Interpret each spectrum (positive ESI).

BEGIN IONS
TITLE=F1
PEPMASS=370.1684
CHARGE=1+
283.136 53 C15H23O3S+ (C3H5NO2 lost)
265.125 35 C15H21O2S+
233.153 24 C15H21O2+
219.120 37 C14H19S+
215.143 47 C15H19O+
213.128 17 C15H17O+
203.143 16 C14H19O+
187.148 100 C14H19+
185.133 42 C14H17+
177.091 15 C11H13O2+
167.070 38 C9H11O3+
161.133 81 C12H17+
159.117 95 C12H15+
145.101 35 C11H13+
139.075 14 C8H11O2+
138.022 64 C3H8NO3S+
133.101 16 C10H13+
131.086 35 C10H11+
121.101 19 C9H13+
120.995 16 C3H5O3S+
119.086 29 C9H11+
107.086 30 C8H11+
105.070 51 C8H9+
95.086 28 C7H11+
93.070 21 C7H9+
89.060 25
88.039 60 C3H6NO2+
81.070 46 C6H9+
END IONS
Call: Ion C18H28NO5S+, likely [M+H]+ of C18H27NO5S; structure open. It comes off at 2.5 min.

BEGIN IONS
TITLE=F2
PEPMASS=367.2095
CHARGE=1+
367.210 100 C18H32NaO6+ (precursor)
349.200 15 C18H30NaO5+ (H2O lost)
331.191 5
309.167 8 C15H26NaO5+ (C3H6O lost)
293.137 3 C14H22NaO5+ (C4H10O lost)
291.157 3 C15H24NaO4+ (C3H8O2 lost)
251.125 24 C12H20NaO4+
193.122 3 C12H17O2+
183.102 6 C10H15O3+
167.068 3 C7H12NaO3+
165.091 6 C10H13O2+
153.091 4 C9H13O2+
149.096 3 C10H13O+
139.076 3 C8H11O2+
137.096 3 C9H13O+
135.080 5 C9H11O+
125.096 6 C8H13O+
123.080 6 C8H11O+
119.086 3 C9H11+
109.065 6 C7H9O+
107.086 5 C8H11+
99.044 11 C5H7O2+
97.065 3 C6H9O+
95.086 3 C7H11+
95.049 4 C6H7O+
93.070 4 C7H9+
85.065 3 C5H9O+
71.049 3 C4H7O+
END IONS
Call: Ion C18H32NaO6+, likely [M+Na]+ of C18H32O6; structure open. Another ion of the same compound would help confirm this. It comes off at 2.6 min.

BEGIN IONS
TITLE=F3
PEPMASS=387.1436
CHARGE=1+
207.065 27 C11H11O4+
192.078 20 C11H12O3+•
183.101 25 C10H15O3+
179.070 27 C10H11O3+
177.055 100 C10H9O3+
167.070 31 C9H11O3+
161.060 35 C10H9O2+
155.107 20 C9H15O2+
153.091 24 C9H13O2+
151.039 24 C8H7O3+
149.060 62 C9H9O2+
147.044 56 C9H7O2+
137.060 53 C8H9O2+
135.044 23 C8H7O2+
133.065 34 C9H9O+
125.096 39 C8H13O+
123.080 21 C8H11O+
111.080 23 C7H11O+
109.065 21 C7H9O+
107.086 25 C8H11+
105.070 19 C8H9+
99.044 29 C5H7O2+
97.065 26 C6H9O+
95.085 20 C7H11+
95.049 22 C6H7O+
93.070 20 C7H9+
89.060 29 C4H9O2+
59.050 21 C3H7O+
END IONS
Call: Ion formula C21H23O7+; adduct and structure open. It comes off at 2.6 min.
Possible structures for C21H24O8 [M+H-H2O]+ (probability): COc1cc(C=CC=O)ccc1OC(CO)C(O)c1cc(OC)c(O)c(OC)c1: 0.20; Nitidanin, COc1cc(C2Oc3cc(C=CCO)cc(OC)c3OC2CO)cc(OC)c1O: 0.15; C=CC(O)c1cc(OC)c2c(c1)OC(c1cc(OC)c(O)c(OC)c1)C(CO)O2: 0.04; something else: 0.61

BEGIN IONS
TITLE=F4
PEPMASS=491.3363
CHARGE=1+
175.112 42 C12H15O+
163.112 38 C11H15O+
149.096 56 C10H13O+
147.117 37 C11H15+
145.101 39 C11H13+
143.107 50 C8H15O2+
137.097 43 C9H13O+
135.081 45 C9H11O+
133.101 52 C10H13+
127.075 48 C7H11O2+
125.096 100 C8H13O+
123.081 70 C8H11O+
121.101 52 C9H13+
121.065 36 C8H9O+
119.086 37 C9H11+
111.080 38 C7H11O+
109.101 41 C8H13+
109.065 77 C7H9O+
107.086 86 C8H11+
99.044 93 C5H7O2+
95.086 54 C7H11+
95.049 61 C6H7O+
93.070 55 C7H9+
85.065 65 C5H9O+
83.049 47 C5H7O+
81.070 45 C6H9+
71.049 47 C4H7O+
59.050 67 C3H7O+
END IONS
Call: Ion formula C29H47O6+; adduct and structure open. It comes off at 2.6 min.

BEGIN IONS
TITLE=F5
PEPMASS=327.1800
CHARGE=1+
291.196 14
291.159 14 C17H23O4+ (2 H2O lost)
273.149 13 C17H21O3+ (3 H2O lost)
267.159 14 C15H23O4+ (C2H4O2 lost)
209.154 18 C13H21O2+
183.102 37 C10H15O3+
163.112 14 C11H15O+
155.107 21 C9H15O2+
153.091 14 C9H13O2+
133.101 13 C10H13+
133.086 53 C6H13O3+
127.112 36 C8H15O+
125.096 19 C8H13O+
123.080 27 C8H11O+
121.101 16 C9H13+
119.086 14 C9H11+
111.080 14 C7H11O+
109.101 14 C8H13+
107.086 17 C8H11+
99.044 18 C5H7O2+
97.065 20 C6H9O+
95.086 17 C7H11+
93.070 16 C7H9+
89.060 100 C4H9O2+
83.049 14 C5H7O+
73.029 16 C3H5O2+
71.049 14 C4H7O+
59.050 22 C3H7O+
END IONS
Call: Ion formula C17H27O6+; adduct and structure open. It comes off at 2.8 min.

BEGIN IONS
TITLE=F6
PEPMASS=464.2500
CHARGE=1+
429.210 43 C21H33O9+ (H2O + NH3 lost)
411.198 35
245.138 61 C12H21O5+
241.107 24 C12H17O5+
227.128 100 C12H19O4+
189.112 27 C9H17O4+
167.107 24 C10H15O2+
167.070 58 C9H11O3+
149.096 36 C10H13O+
139.075 68 C8H11O2+
126.022 38
125.096 70 C8H13O+
123.080 36 C8H11O+
121.101 28 C9H13+
111.080 29 C7H11O+
109.101 24 C8H13+
109.065 33 C7H9O+
107.086 51 C8H11+
99.044 37 C5H7O2+
97.101 30 C7H13+
95.086 31 C7H11+
93.070 34 C7H9+
85.065 27 C5H9O+
83.049 28 C5H7O+
81.070 30 C6H9+
71.050 25 C4H7O+
59.050 46 C3H7O+
55.055 26 C4H7+
END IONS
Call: Ion C21H38NO10+, likely [M+NH4]+ of C21H34O10; structure open. It comes off at 2.8 min.

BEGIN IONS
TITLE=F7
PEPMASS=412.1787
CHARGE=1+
233.154 17 C15H21O2+
215.143 25 C15H19O+
197.133 10 C15H17+
187.148 84 C14H19+
185.132 15 C14H17+
177.091 14 C11H13O2+
162.022 88 C5H8NO3S+
161.132 25 C12H17+
159.117 33 C12H15+
147.117 11 C11H15+
145.101 31 C11H13+
133.101 16 C10H13+
131.086 27 C10H11+
130.050 100 C5H8NO3+
125.096 16 C8H13O+
123.080 9 C8H11O+
121.101 11 C9H13+
119.086 21 C9H11+
109.101 11 C8H13+
107.086 21 C8H11+
105.070 26 C8H9+
99.044 11 C5H7O2+
95.086 25 C7H11+
93.070 16 C7H9+
88.039 67 C3H6NO2+
84.044 18 C4H6NO+
81.070 33 C6H9+
74.006 13 C2H4NS+
END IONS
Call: Ion formula C20H30NO6S+; adduct and structure open. It comes off at 2.9 min.

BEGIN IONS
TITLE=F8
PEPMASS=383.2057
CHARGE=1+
383.204 17 C20H31O7+ (precursor)
267.159 8 C15H23O4+
209.117 10 C12H17O3+
183.102 9 C10H15O3+
167.107 5 C10H15O2+
165.091 11 C10H13O2+
163.112 6 C11H15O+
149.096 7 C10H13O+
137.096 6 C9H13O+
135.080 6 C9H11O+
127.075 6 C7H11O2+
125.096 6 C8H13O+
125.060 7 C7H9O2+
123.080 9 C8H11O+
123.042 10
121.101 5 C9H13+
119.085 6 C9H11+
111.080 6 C7H11O+
109.065 8 C7H9O+
107.085 7 C8H11+
101.060 6 C5H9O2+
99.044 100 C5H7O2+
95.085 7 C7H11+
95.049 5 C6H7O+
93.070 9 C7H9+
83.049 12 C5H7O+
81.070 7 C6H9+
71.049 34 C4H7O+
END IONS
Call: Ion formula C20H31O7+; adduct and structure open. Another ion of the same compound would help confirm this. It comes off at 2.9 min.

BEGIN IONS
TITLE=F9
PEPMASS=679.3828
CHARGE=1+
482.293 6 C26H44NO5S+
465.286 17
464.283 100 C22H42NO9+
339.268 13 C24H35O+
321.257 5
215.180 11 C16H23+
208.064 11 C7H14NO4S+
201.164 12 C15H21+
189.164 4 C14H21+
175.148 8 C13H19+
161.133 7 C12H17+
149.133 4 C11H17+
147.117 4 C11H15+
135.117 4 C10H15+
133.101 4 C10H13+
126.022 27 C2H8NO3S+
121.102 4
107.086 4 C8H11+
105.070 4
93.070 3
83.049 3
81.070 4
81.034 3
79.054 3
END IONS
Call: Ion C32H59N2O11S+, likely [M+NH4]+ of C32H55NO11S; structure open. It comes off at 2.9 min.
Possible structures for C32H55NO11S [M+NH4]+ (probability): CC(CCC(=O)NCCS(=O)(=O)O)C1CCC2C3C(O)CC4CC(OC5OC(CO)C(O)C(O)C5O)CCC4(C)C3CCC12C (in silico): 0.09; CC(CCC(=O)NCCS(=O)(=O)O)C1CCC2C3C(OC4OC(CO)C(O)C(O)C4O)CC4CC(O)CCC4(C)C3CCC12C (in silico): 0.03; something else: 0.88

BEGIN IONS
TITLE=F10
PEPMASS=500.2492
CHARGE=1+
307.190 13 C18H27O4+
291.085 4
290.183 7
289.179 71 C18H25O3+
271.169 17 C18H23O2+
261.185 5 C17H25O2+
247.097 3
217.086 4 C13H13O3+
203.107 6 C13H15O2+
191.107 38 C12H15O2+
177.091 6 C11H13O2+
175.075 14 C11H11O2+
163.075 4 C10H11O2+
152.079 5
151.075 100 C9H11O2+
141.018 14 C6H5O4+
126.022 5
107.085 3
99.044 5 C5H7O2+
95.086 3
85.028 4 C4H5O2+
81.070 3
END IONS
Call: Ion C24H38NO10+, likely [M+NH4]+ of C24H34O10; structure open. It comes off at 3.0 min.

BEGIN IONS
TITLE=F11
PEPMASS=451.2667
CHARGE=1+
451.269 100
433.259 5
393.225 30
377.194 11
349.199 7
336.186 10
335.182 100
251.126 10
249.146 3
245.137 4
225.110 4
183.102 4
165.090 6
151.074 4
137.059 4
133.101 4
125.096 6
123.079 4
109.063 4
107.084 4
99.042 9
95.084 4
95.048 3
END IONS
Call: No confident match or formula. It comes off at 3.0 min.

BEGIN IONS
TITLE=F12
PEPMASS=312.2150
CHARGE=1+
312.216 69 C17H30NO4+ (precursor)
294.206 9 C17H28NO3+ (H2O lost)
275.199 5
155.107 4 C9H15O2+
141.091 13 C8H13O2+
140.107 100 C8H14NO+
133.086 6
127.112 5 C8H15O+
125.096 10 C8H13O+
123.080 28 C8H11O+
122.096 26 C8H12N+
121.101 5 C9H13+
119.085 5 C9H11+
109.101 7 C8H13+
107.085 10 C8H11+
105.070 6 C8H9+
99.080 8 C6H11O+
99.044 6 C5H7O2+
98.096 50 C6H12N+
96.081 13 C6H10N+
95.085 21 C7H11+
93.070 6 C7H9+
89.060 12
81.070 18 C6H9+
79.054 5 C6H7+
73.029 14 C3H5O2+
71.049 5 C4H7O+
67.055 4 C5H7+
END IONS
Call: Ion formula C17H30NO4+; adduct and structure open. It comes off at 3.1 min.

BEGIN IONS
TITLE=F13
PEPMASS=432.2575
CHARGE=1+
397.222 67 C21H33O7+ (H2O + NH3 lost)
255.159 11 C14H23O4+
227.128 14 C12H19O4+
209.117 100 C12H17O3+
191.106 39 C12H15O2+
189.112 23 C9H17O4+
175.112 31 C12H15O+
167.107 31 C10H15O2+
163.112 17 C11H15O+
149.096 20 C10H13O+
133.101 16 C10H13+
133.086 22 C6H13O3+
131.085 18 C10H11+
129.055 14 C6H9O3+
125.096 25 C8H13O+
121.101 10 C9H13+
119.086 11 C9H11+
117.070 39 C9H9+
109.101 13 C8H13+
109.065 10 C7H9O+
107.085 16 C8H11+
105.070 11 C8H9+
101.060 20 C5H9O2+
99.044 21 C5H7O2+
97.101 14 C7H13+
95.049 23 C6H7O+
89.060 33 C4H9O2+
81.070 63 C6H9+
END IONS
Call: Ion C21H38NO8+, likely [M+NH4]+ of C21H34O8; structure open. It comes off at 3.1 min.

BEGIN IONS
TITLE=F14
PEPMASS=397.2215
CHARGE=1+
397.221 60 C21H33O7+ (precursor)
245.138 23 C12H21O5+
227.128 64 C12H19O4+
209.117 9 C12H17O3+
189.112 84 C9H17O4+
171.102 20 C9H15O3+
155.106 6 C9H15O2+
153.091 23 C9H13O2+
143.107 6 C8H15O2+
135.080 13 C9H11O+
127.112 6 C8H15O+
125.096 100 C8H13O+
123.080 6 C8H11O+
111.081 6 C7H11O+
109.101 12 C8H13+
109.065 6 C7H9O+
107.085 29 C8H11+
99.044 8 C5H7O2+
97.101 77 C7H13+
95.085 6 C7H11+
93.070 14 C7H9+
83.086 22 C6H11+
81.070 12 C6H9+
79.054 15 C6H7+
69.070 6 C5H9+
69.034 8 C4H5O+
67.055 25 C5H7+
55.055 19 C4H7+
END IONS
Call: Ion formula C21H33O7+; adduct and structure open. Another ion of the same compound would help confirm this. It comes off at 3.2 min.

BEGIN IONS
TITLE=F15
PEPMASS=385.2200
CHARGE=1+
385.220 29 C20H33O7+ (precursor)
349.202 11 C20H29O5+ (2 H2O lost)
227.128 18 C12H19O4+
223.133 13 C13H19O3+
189.112 28 C9H17O4+
183.102 11 C10H15O3+
167.107 14 C10H15O2+
165.127 14 C11H17O+
165.091 12 C10H13O2+
149.096 12 C10H13O+
147.117 13 C11H15+
133.101 13 C10H13+
125.096 47 C8H13O+
123.080 14 C8H11O+
119.085 11 C9H11+
111.080 19 C7H11O+
109.101 19 C8H13+
107.085 31 C8H11+
99.044 85 C5H7O2+
97.101 35 C7H13+
97.065 10 C6H9O+
95.086 100 C7H11+
93.070 21 C7H9+
83.086 24 C6H11+
81.070 13 C6H9+
71.049 19 C4H7O+
67.054 20 C5H7+
55.055 14 C4H7+
END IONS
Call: Ion formula C20H33O7+; adduct and structure open. Another ion of the same compound would help confirm this. It comes off at 3.2 min.

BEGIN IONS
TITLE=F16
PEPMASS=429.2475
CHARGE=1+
429.246 39 C22H37O8+ (precursor)
411.238 23 C22H35O7+ (H2O lost)
241.143 24 C13H21O4+
227.128 32 C12H19O4+
203.127 47 C10H19O4+
189.112 44 C9H17O4+
155.107 19 C9H15O2+
149.096 18 C10H13O+
143.107 22 C8H15O2+
139.112 60 C9H15O+
127.112 18 C8H15O+
127.075 18 C7H11O2+
125.096 100 C8H13O+
123.080 24 C8H11O+
121.101 62 C9H13+
109.101 20 C8H13+
107.086 40 C8H11+
99.044 26 C5H7O2+
97.101 75 C7H13+
97.065 19 C6H9O+
95.085 29 C7H11+
93.070 36 C7H9+
83.086 26 C6H11+
81.070 47 C6H9+
71.049 20 C4H7O+
69.070 28 C5H9+
67.054 22 C5H7+
55.055 23 C4H7+
END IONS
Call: Ion formula C22H37O8+; adduct and structure open. It comes off at 3.3 min.

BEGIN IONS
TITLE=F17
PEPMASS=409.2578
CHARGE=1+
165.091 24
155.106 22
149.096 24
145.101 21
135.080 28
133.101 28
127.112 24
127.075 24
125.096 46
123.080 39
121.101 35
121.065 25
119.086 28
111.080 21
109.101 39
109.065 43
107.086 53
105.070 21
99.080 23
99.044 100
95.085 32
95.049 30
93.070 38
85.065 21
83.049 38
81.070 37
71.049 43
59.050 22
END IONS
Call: Unassigned. It comes off at 3.4 min.

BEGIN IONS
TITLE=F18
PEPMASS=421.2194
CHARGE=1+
421.219 88 C21H34NaO7+ (precursor)
386.264 4
385.261 7
243.159 4
234.118 5
233.115 100 C12H18NaO3+
217.143 6 C11H21O4+
211.094 64 C9H16NaO4+
187.132 4 C10H19O3+
149.096 9 C10H13O+
135.080 3
133.101 5 C10H13+
125.096 7 C8H13O+
123.117 6 C9H15+
123.081 3
111.080 4
109.101 4 C8H13+
109.065 4
107.085 6 C8H11+
99.044 3
97.101 4 C7H13+
95.086 6 C7H11+
95.049 3
93.070 4 C7H9+
83.086 5 C6H11+
81.070 5 C6H9+
55.055 3
END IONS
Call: Ion C21H34NaO7+, likely [M+Na]+ of C21H34O7; structure open. It comes off at 3.4 min.

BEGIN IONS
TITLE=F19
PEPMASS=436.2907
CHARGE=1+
401.254 56 C21H37O7+ (H2O + NH3 lost)
259.153 63 C13H23O5+
227.128 10 C12H19O4+
217.143 100 C11H21O4+
209.118 10 C12H17O3+
203.128 39 C10H19O4+
189.112 29 C9H17O4+
153.091 18 C9H13O2+
143.107 17 C8H15O2+
135.080 20 C9H11O+
133.101 12 C10H13+
125.096 98 C8H13O+
123.081 12 C8H11O+
121.102 12 C9H13+
119.086 10 C9H11+
111.081 13 C7H11O+
109.101 16 C8H13+
109.065 10 C7H9O+
107.085 33 C8H11+
99.044 14 C5H7O2+
97.101 53 C7H13+
95.086 14 C7H11+
93.070 15 C7H9+
83.086 17 C6H11+
81.070 14 C6H9+
79.054 14 C6H7+
67.054 13 C5H7+
55.055 18 C4H7+
END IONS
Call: Ion C21H42NO8+, likely [M+NH4]+ of C21H38O8; structure open. It comes off at 3.5 min.

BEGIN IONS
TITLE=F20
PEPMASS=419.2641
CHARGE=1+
401.254 54 C21H37O7+ (H2O lost)
259.154 39 C13H23O5+
227.127 9 C12H19O4+
217.143 44 C11H21O4+
203.128 48 C10H19O4+
199.133 8 C11H19O3+
189.112 26 C9H17O4+
171.102 8 C9H15O3+
153.091 16 C9H13O2+
143.107 11 C8H15O2+
135.080 19 C9H11O+
133.101 8 C10H13+
125.096 100 C8H13O+
123.081 9 C8H11O+
119.085 8 C9H11+
111.080 10 C7H11O+
109.101 18 C8H13+
107.085 31 C8H11+
99.044 9 C5H7O2+
97.101 73 C7H13+
95.085 15 C7H11+
93.070 13 C7H9+
83.086 23 C6H11+
81.070 21 C6H9+
79.054 14 C6H7+
69.070 10 C5H9+
67.055 15 C5H7+
55.055 22 C4H7+
END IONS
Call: Ion C21H39O8+, likely [M+H]+ of C21H38O8; structure open. It comes off at 3.6 min.

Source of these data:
Source given for the study: environmental samples
Instrument: Q Exactive
Preparation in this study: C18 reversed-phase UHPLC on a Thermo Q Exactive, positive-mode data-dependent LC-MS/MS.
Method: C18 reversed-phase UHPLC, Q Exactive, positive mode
Data set: EMP 500 Metabolomics
Keywords: EMP500, Earth Microbiome Project, Metabolomics
Repository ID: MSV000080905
